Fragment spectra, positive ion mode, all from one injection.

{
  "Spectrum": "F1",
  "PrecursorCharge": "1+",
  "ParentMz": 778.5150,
  "ions": [[87.0471, 32], [89.0596, 79, "C4H9O2+"], [127.1134, 41], [131.0687, 20], [133.0874, 100], [147.0536, 27], [161.0944, 22], [163.0142, 21], [171.1378, 999, "C10H19O2+"], [172.1398, 210], [178.1223, 29], [193.0981, 23], [196.1174, 22], [215.1650, 63, "C12H23O3+"], [297.1118, 21], [309.1818, 23], [385.1422, 24], [387.2504, 20], [390.2708, 21], [397.1266, 23], [411.2584, 21], [442.2609, 20], [471.0314, 30], [483.2367, 23], [528.0126, 22], [710.7702, 25], [721.3244, 34], [761.2688, 23], [761.4999, 48], [762.4901, 28], [768.1555, 22], [775.2772, 24], [776.4020, 20], [778.5196, 676, "C36H76NO16+ (precursor)"]]
}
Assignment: Ion formula C36H76NO16+; adduct and structure open. Another ion of the same compound would help confirm this. Estimated probability 0.92. RT = 303 s

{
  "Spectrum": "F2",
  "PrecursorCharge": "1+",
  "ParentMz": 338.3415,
  "ions": [[81.0718, 23], [83.0860, 36, "C6H11+"], [85.1009, 34, "C6H13+"], [93.0682, 12], [95.0854, 39, "C7H11+"], [97.0627, 12], [97.1020, 58, "C7H13+"], [100.0757, 26, "C5H10NO+"], [107.0844, 17, "C8H11+"], [109.1018, 36, "C8H13+"], [111.0822, 21], [111.1179, 33], [114.0920, 33, "C6H12NO+"], [121.1010, 27, "C9H13+"], [125.0958, 29, "C8H13O+"], [125.1307, 26], [128.1073, 26, "C7H14NO+"], [135.1159, 31, "C10H15+"], [137.1324, 12, "C10H17+"], [139.1110, 17, "C9H15O+"], [142.1220, 24, "C8H16NO+"], [149.1335, 23], [153.1288, 15], [156.1392, 18], [163.1499, 13], [177.1617, 16], [184.1699, 17, "C11H22NO+"], [198.1817, 18], [212.1989, 16], [254.2470, 14, "C16H32NO+"], [268.2602, 13], [303.3043, 78, "C22H39+"], [304.3145, 21], [321.3141, 152, "C22H41O+"], [322.3163, 48], [338.3419, 999, "C22H44NO+ (precursor)"]]
}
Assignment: C22H44NO+; most likely C22H43NO as [M+H]+. No structure assigned. Likely class: Fatty Acyls. Estimated probability 0.97. RT = 502 s

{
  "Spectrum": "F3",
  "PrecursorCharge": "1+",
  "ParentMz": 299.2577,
  "ions": [[81.0699, 56, "C6H9+"], [83.0862, 112, "C6H11+"], [95.0833, 112], [97.1029, 84], [109.1016, 150, "C8H13+"], [111.1157, 223, "C8H15+"], [115.1146, 49], [123.1186, 85], [130.0944, 63], [135.1199, 49], [137.1395, 68], [141.1280, 331, "C9H17O+"], [161.1309, 56], [167.1416, 58], [175.1484, 44], [177.1138, 51], [179.1786, 54, "C13H23+"], [182.2210, 70], [183.1273, 44], [189.1667, 44], [190.1736, 49], [211.1697, 99, "C13H23O2+"], [213.1840, 99, "C13H25O2+"], [220.2160, 59], [221.1888, 52, "C15H25O+"], [240.1920, 44], [245.2262, 230, "C18H29+"], [253.2537, 242], [263.2361, 277, "C18H31O+"], [263.9272, 54], [264.2769, 68], [281.2486, 408, "C18H33O2+"], [282.2390, 61], [284.2751, 45], [297.2152, 85], [299.2590, 999, "C18H35O3+ (precursor)"]]
}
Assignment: Ion formula C18H35O3+; adduct and structure open. Estimated probability 0.99. RT = 397 s.
Ranked candidates for C18H34O3 [M+H]+: 10-Oxooctadecanoic acid, CCCCCCCCC(=O)CCCCCCCCC(=O)O 7% | other 93%

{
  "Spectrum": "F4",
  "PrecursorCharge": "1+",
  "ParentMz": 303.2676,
  "ions": [[79.0570, 71], [81.0332, 926, "C5H5O+"], [81.0713, 214], [83.0493, 105, "C5H7O+"], [83.0843, 155], [91.0565, 100], [93.0705, 266, "C7H9+"], [95.0471, 176], [95.0850, 186, "C7H11+"], [97.0996, 281], [106.0749, 111], [107.0850, 423, "C8H11+"], [109.1013, 258, "C8H13+"], [111.0811, 92, "C7H11O+"], [111.1153, 178], [117.0701, 207, "C9H9+"], [119.0850, 145, "C9H11+"], [121.0655, 195, "C8H9O+"], [121.1002, 354, "C9H13+"], [123.0749, 73], [123.1182, 130], [124.0772, 61], [135.0813, 92], [138.0978, 96], [147.1142, 134], [149.1347, 207], [159.1133, 86], [163.1482, 105, "C12H19+"], [173.1315, 117, "C13H17+"], [187.1488, 94, "C14H19+"], [189.1605, 147], [191.1410, 134], [201.1613, 84], [205.1618, 73], [285.2579, 304, "C21H33+"], [303.2676, 999, "C21H35O+ (precursor)"]]
}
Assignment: Ion formula C21H35O+; adduct and structure open. Estimated probability 0.97. RT = 439 s

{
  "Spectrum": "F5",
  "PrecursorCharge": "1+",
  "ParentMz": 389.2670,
  "ions": [[85.0615, 108], [101.0586, 68, "C5H9O2+"], [119.0858, 160, "C9H11+"], [133.1050, 179], [134.1017, 118], [137.0976, 103], [155.0883, 99], [159.1162, 116, "C12H15+"], [161.1339, 89], [168.2197, 70], [171.1214, 110], [175.1162, 105], [179.1120, 91], [199.1438, 101], [201.1553, 68], [211.1468, 105, "C16H19+"], [213.1604, 89], [222.9701, 95], [223.1497, 82], [231.1719, 124], [232.8861, 88], [239.1707, 95], [253.1911, 120], [265.1921, 137], [289.1786, 89, "C18H25O3+"], [293.1958, 76], [301.2247, 84], [307.2430, 68, "C23H31+"], [325.2556, 219], [335.2350, 259, "C24H31O+"], [336.2380, 114], [353.2486, 999, "C24H33O2+"], [354.2558, 129, "C24H34O2+•"], [371.2581, 961, "C24H35O3+"], [372.2616, 219], [389.2686, 346, "C24H37O4+ (precursor)"]]
}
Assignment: Ion formula C24H37O4+; adduct and structure open. Likely class: Steroids and steroid derivatives. Estimated probability 0.93. RT = 323 s.
Ranked candidates: 3,12-Diketocholanic acid, CC(CCC(=O)O)C1CCC2C3CCC4CC(=O)CCC4(C)C3CC(=O)C12C as [M+H]+ 24% | CC(CCC(=O)O)C1CCC2C3C(O)C(O)C4CC(O)CCC4(C)C3CC(O)C12C as [M+H-2H2O]+ 8% | 3beta,7alpha,12alpha-Trihydroxychol-5-en-24-oic Acid, CC(CCC(=O)O)C1CCC2C3C(O)C=C4CC(O)CCC4(C)C3CC(O)C12C as [M+H-H2O]+ 4% | other 64%

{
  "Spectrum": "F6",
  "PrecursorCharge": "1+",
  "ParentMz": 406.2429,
  "ions": [[79.0537, 35], [83.0856, 33], [93.0699, 69, "C7H9+"], [107.0840, 89], [108.0872, 28], [120.9565, 26], [121.1011, 121, "C9H13+"], [122.1093, 23], [149.1324, 999, "C11H17+"], [150.1378, 89], [151.1395, 22], [152.0960, 24], [153.0901, 28], [155.0712, 21], [162.9822, 30], [165.1273, 23], [167.1375, 25], [173.1299, 24], [188.9270, 27], [193.1974, 23], [207.1739, 35], [209.1508, 45], [269.1393, 22], [269.1747, 119, "C15H25O4+"], [270.1864, 22], [273.0576, 26], [277.0228, 30], [279.1666, 26], [327.2129, 57], [329.1950, 510, "C17H29O6+"], [331.1887, 23], [347.0688, 30], [347.1966, 24], [363.2086, 21], [403.1175, 33]]
}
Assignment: C19H36NO8+; most likely C19H32O8 as [M+NH4]+. No structure assigned. Likely class: Carboxylic acids and derivatives. Estimated probability 0.95. RT = 315 s

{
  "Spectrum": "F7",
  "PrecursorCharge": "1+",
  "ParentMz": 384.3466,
  "ions": [[81.0704, 27], [85.1076, 46], [95.0169, 32], [95.0851, 63, "C7H11+"], [96.0909, 43], [97.0660, 53], [97.1088, 46], [100.0646, 29], [109.1016, 39], [111.0809, 38], [111.1101, 66], [114.0914, 64, "C6H12NO+"], [121.0978, 30], [123.1121, 29], [125.1304, 39], [128.1067, 39], [135.1133, 55], [141.1620, 30], [142.1216, 34], [156.1371, 32], [163.1485, 51, "C12H19+"], [182.1618, 35], [193.1964, 41], [198.1851, 29], [205.2043, 46], [212.2003, 31], [227.2152, 27], [240.2320, 69, "C15H30NO+"], [255.2282, 30], [268.2321, 30], [289.2824, 29], [321.3137, 134, "C22H41O+"], [323.3305, 29], [338.3408, 999, "C22H44NO+"], [339.3451, 219], [342.7652, 37]]
}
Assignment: Ion formula C23H46NO3+; adduct and structure open. Estimated probability 0.99. RT = 461 s

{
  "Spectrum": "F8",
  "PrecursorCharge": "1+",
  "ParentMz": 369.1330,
  "ions": [[117.0320, 100], [131.0492, 24], [136.0509, 54], [137.0621, 91], [145.0282, 417, "C9H5O2+"], [146.0342, 39], [147.1157, 22], [149.0588, 58, "C9H9O2+"], [151.0439, 25], [151.0762, 91], [161.0618, 175], [162.0593, 28], [175.0759, 98, "C11H11O2+"], [177.0535, 999, "C10H9O3+"], [178.0583, 116], [179.0668, 23], [181.0601, 24], [203.0697, 28, "C12H11O3+"], [210.0656, 40], [219.0385, 26], [219.0649, 190, "C12H11O4+"], [221.0616, 46], [225.0892, 34, "C15H13O2+"], [245.0805, 160, "C14H13O4+"], [253.0839, 206, "C16H13O3+"], [254.0955, 20], [259.0919, 35], [260.1098, 31], [270.0897, 23], [285.1124, 405, "C17H17O4+"], [286.1141, 72], [299.1196, 23], [349.3229, 58], [367.3303, 54], [369.1315, 507, "C21H21O6+ (precursor)"]]
}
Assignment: curcumin, C21H20O6, [M+H]+, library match (level 2). SMILES C(=O)(C=Cc1ccc(O)c(OC)c1)CC(=O)C=Cc1ccc(O)c(OC)c1 The spectrum does not separate it from COc1cc(C=CC(=O)C=C(O)C=Cc2ccc(O)c(OC)c2)ccc1O. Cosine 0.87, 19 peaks. RT = 305 s

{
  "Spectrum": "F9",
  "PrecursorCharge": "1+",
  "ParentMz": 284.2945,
  "ions": [[118.0862, 16], [124.0869, 73], [200.9727, 20], [242.2835, 179, "C16H36N+"], [243.2872, 30], [261.1285, 16], [270.3131, 32], [284.2941, 999, "C18H38NO+ (precursor)"]]
}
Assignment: Ion formula C18H38NO+; adduct and structure open. Estimated probability 0.95. RT = 508 s.
Ranked candidates for C18H37NO [M+H]+: N-hexadecylacetamide, CCCCCCCCCCCCCCCCNC(C)=O 26% | N,N-dioctylacetamide, CCCCCCCCN(CCCCCCCC)C(C)=O 4% | other 70%

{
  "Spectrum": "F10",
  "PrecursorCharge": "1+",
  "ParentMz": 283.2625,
  "ions": [[81.0708, 162], [83.0862, 243, "C6H11+"], [85.1016, 196, "C6H13+"], [93.0693, 118, "C7H9+"], [95.0856, 294, "C7H11+"], [97.0657, 113], [97.1025, 331], [107.0848, 105, "C8H11+"], [109.0994, 174], [111.0804, 200, "C7H11O+"], [111.1170, 128, "C8H15+"], [121.1018, 123, "C9H13+"], [123.1173, 197, "C9H15+"], [125.0961, 331, "C8H13O+"], [129.0913, 243, "C7H13O2+"], [135.1161, 247, "C10H15+"], [137.1309, 110], [139.1122, 411, "C9H15O+"], [143.1045, 184], [149.1315, 176, "C11H17+"], [153.1269, 287, "C10H17O+"], [163.1474, 305], [167.1425, 343, "C11H19O+"], [171.1362, 205], [177.1635, 253], [181.1572, 269, "C12H21O+"], [191.1771, 206], [195.1740, 329, "C13H23O+"], [209.1922, 199], [213.1852, 121, "C13H25O2+"], [227.2048, 104], [247.2404, 888, "C18H31+"], [248.2436, 257], [265.2527, 999, "C18H33O+"], [266.2578, 145], [283.2637, 204, "C18H35O2+ (precursor)"]]
}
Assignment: Ion formula C18H35O2+; adduct and structure open. Estimated probability 1.00. RT = 389 s

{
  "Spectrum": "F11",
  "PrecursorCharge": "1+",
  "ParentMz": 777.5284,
  "ions": [[145.0996, 32], [147.1164, 75, "C11H15+"], [161.1319, 24], [165.1277, 25], [199.1482, 54, "C15H19+"], [211.1487, 34], [213.1634, 20], [229.1611, 27], [307.2404, 95, "C23H31+"], [317.2263, 23], [325.2519, 546, "C23H33O+"], [326.2563, 111], [335.2380, 53, "C24H31O+"], [353.2462, 175, "C24H33O2+"], [354.2530, 41], [355.2543, 21], [371.2568, 999, "C24H35O3+"], [372.2620, 254], [373.2669, 44], [389.2688, 756, "C24H37O4+"], [390.2708, 221], [391.2755, 51], [411.2469, 20]]
}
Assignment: Ion formula C48H73O8+; adduct and structure open. Estimated probability 1.00. RT = 308 s

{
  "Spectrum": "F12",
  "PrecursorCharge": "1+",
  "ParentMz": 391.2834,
  "ions": [[107.0863, 38], [121.1018, 40], [131.0850, 50], [133.1026, 49], [145.1000, 261, "C11H13+"], [146.1037, 31], [147.1159, 40], [149.1310, 32], [159.1156, 65], [161.1330, 58, "C12H17+"], [163.1486, 32, "C12H19+"], [171.1171, 65], [173.1299, 38], [181.1096, 28], [187.1469, 71], [199.1467, 72, "C15H19+"], [201.1613, 100], [211.1464, 41], [213.1610, 35], [215.1823, 53], [227.1772, 33], [243.2102, 31], [245.1519, 59, "C16H21O2+"], [246.1559, 28], [309.2563, 588, "C23H33+"], [310.2590, 143], [311.2660, 34], [327.2685, 57, "C23H35O+"], [328.2709, 35], [337.2537, 252, "C24H33O+"], [338.2560, 30], [355.2613, 754, "C24H35O2+"], [356.2644, 212], [373.2730, 999, "C24H37O3+"], [374.2740, 156], [391.2847, 198, "C24H39O4+ (precursor)"]]
}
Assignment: Level 3: C24H38O4 | [M+H]+ | 12-Ketolithocholic acid or isomer | CC12C(=O)CC3C(CCC4CC(O)CCC43C)C1CCC2C(C)CCC(=O)O. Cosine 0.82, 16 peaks. RT = 306 s

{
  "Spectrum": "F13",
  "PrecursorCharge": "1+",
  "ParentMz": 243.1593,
  "ions": [[81.0697, 583, "C6H9+"], [82.0723, 111], [84.0821, 99], [85.0669, 131], [85.1033, 119], [123.0911, 99], [123.1169, 999, "C9H15+"], [124.1021, 111], [140.8236, 67], [142.1306, 135], [170.1932, 135], [198.1928, 115], [201.0947, 115], [222.1088, 91], [225.1447, 115]]
}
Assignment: Ion formula C13H23O4+; adduct and structure open. Estimated probability 0.90. RT = 301 s.
Ranked candidates for C13H22O4 [M+H]+: COC(=O)C1(CC(C)C)CCCC1OC(C)=O 5% | COC(=O)C1(C)CCC(C(=O)OC)(C(C)C)C1 5% | other 90%

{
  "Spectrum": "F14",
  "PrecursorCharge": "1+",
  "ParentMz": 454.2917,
  "ions": [[81.0706, 54, "C6H9+"], [83.0849, 51, "C6H11+"], [109.1011, 47, "C8H13+"], [113.0951, 49, "C7H13O+"], [135.0836, 66], [138.1041, 47], [155.0094, 84, "C3H8O5P+"], [191.0054, 49], [192.1825, 56], [205.0370, 70], [210.1164, 62], [213.1633, 45, "C16H21+"], [220.1744, 56], [230.1932, 56], [247.2049, 82, "C17H27O+"], [251.0779, 58], [251.2002, 56], [275.2008, 136, "C18H27O2+"], [282.2783, 224, "C18H36NO+"], [283.2870, 45], [312.3346, 45], [313.2755, 999], [314.2064, 64], [314.2757, 181], [336.1973, 52], [339.1928, 52, "C15H32O6P+"], [340.1521, 68, "C13H27NO7P+"], [386.1746, 47], [391.1963, 52], [401.3007, 56], [436.2830, 253, "C21H43NO6P+"], [437.2874, 134], [451.2265, 107], [451.2724, 47], [452.2390, 97], [454.2955, 498, "C21H45NO7P+ (precursor)"]]
}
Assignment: [M+H]+ of LPE 16:0, C21H44NO7P (rule-based lipid annotation). RT = 349 s

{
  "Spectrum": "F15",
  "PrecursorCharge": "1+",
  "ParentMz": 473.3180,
  "ions": [[98.9845, 88], [147.1158, 41, "C11H15+"], [153.0028, 22], [162.9887, 30], [173.0399, 44], [175.1593, 24], [249.0679, 363], [250.0715, 73], [305.1290, 305, "C17H22O3P+"], [306.1311, 85], [306.1614, 22], [307.1212, 24], [307.1438, 33], [361.1919, 999, "C21H30O3P+"], [362.1936, 185], [363.2027, 29], [416.2465, 21], [417.2539, 451, "C25H38O3P+"], [418.2571, 91], [419.2534, 30], [420.2745, 22], [458.8777, 22], [471.3275, 70], [473.3184, 685, "C29H46O3P+ (precursor)"]]
}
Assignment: C29H46O3P+; most likely C29H45O3P as [M+H]+. No structure assigned. Estimated probability 0.92. RT = 502 s.
Ranked candidates for C29H45O3P [M+H]+: CC(C)(C)c1ccc(OP(C)(=O)Oc2ccc(C(C)(C)C)cc2C(C)(C)C)c(C(C)(C)C)c1 25% | bis(2,4-ditert-butylphenyl) methyl phosphite, COP(Oc1ccc(C(C)(C)C)cc1C(C)(C)C)Oc1ccc(C(C)(C)C)cc1C(C)(C)C 14% | Cc1cc(C(C)(C)C)c(OP(O)Oc2ccc(C(C)(C)C)cc2C(C)(C)C)c(C(C)(C)C)c1 11% | other 50%

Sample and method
Source: Homo sapiens
Mass spectrometer: maXis impact HD
Study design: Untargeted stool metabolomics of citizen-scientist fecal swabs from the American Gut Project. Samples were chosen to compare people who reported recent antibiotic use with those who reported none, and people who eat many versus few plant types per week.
Extract: 90% ethanol-water
Material: stool (fecal swab)
Method: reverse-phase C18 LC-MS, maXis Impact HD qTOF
Title: American Gut Phase 1 - Metabolomics
